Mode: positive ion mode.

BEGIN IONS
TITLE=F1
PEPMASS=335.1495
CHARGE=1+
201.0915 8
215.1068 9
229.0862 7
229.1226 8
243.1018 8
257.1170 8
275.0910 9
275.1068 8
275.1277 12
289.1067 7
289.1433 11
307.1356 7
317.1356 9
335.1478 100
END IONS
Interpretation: Ion formula C18H23O6+; adduct and structure open. Elutes at 487 s.

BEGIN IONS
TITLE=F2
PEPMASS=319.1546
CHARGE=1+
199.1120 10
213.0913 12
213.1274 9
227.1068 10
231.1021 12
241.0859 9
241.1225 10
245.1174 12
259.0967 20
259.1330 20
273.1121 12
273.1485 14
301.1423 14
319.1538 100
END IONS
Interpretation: Peaks explained: 273.1485 C17H21O3+, 259.1330 C16H19O3+, 259.0967 C15H15O4+, 245.1174 C15H17O3+, 231.1021 C14H15O3+, 213.0913 C14H13O2+. Ion formula C18H23O5+; adduct and structure open. Elutes at 488 s.

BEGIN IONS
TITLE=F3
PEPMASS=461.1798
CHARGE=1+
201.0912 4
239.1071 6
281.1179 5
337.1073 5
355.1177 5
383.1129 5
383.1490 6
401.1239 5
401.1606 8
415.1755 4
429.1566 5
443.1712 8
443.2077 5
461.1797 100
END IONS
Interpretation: Tentative composition C24H29O9+. Elutes at 491 s.

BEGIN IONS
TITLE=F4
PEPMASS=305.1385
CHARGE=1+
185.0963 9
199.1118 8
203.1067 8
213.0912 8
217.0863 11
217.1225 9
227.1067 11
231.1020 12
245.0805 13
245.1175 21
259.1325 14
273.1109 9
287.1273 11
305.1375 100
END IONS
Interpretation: Peaks explained: 259.1325 C16H19O3+, 245.1175 C15H17O3+, 245.0805 C14H13O4+. Ion formula C17H21O5+; adduct and structure open. Elutes at 493 s.

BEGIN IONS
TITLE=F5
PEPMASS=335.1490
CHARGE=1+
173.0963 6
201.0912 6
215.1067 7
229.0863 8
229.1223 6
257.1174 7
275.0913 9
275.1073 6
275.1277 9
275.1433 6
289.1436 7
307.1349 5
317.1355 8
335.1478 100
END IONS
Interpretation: Fragment formulas: 275.1277 C16H19O4+, 275.0913 C15H15O5+, 229.0863 C14H13O3+, 215.1067 C14H15O2+. Ion formula C18H23O6+; adduct and structure open. Elutes at 498 s.

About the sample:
Listed for the study as a whole: Synechococcus, environmental samples
Mass spectrometer: Orbitrap QExactive HF
Preparation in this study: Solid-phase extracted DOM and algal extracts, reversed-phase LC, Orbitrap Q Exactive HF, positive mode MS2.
Study design: Interlaboratory comparison of LC-MS/MS analysis of marine dissolved organic matter and algal extracts. Samples include algal extract, a marine DOM mixture, and their mixtures at different ratios, with blanks and QC.
Material: mixture of algal extract and marine DOM
Data set: DOM Interlab-LCMS 2021 - lab15
Repository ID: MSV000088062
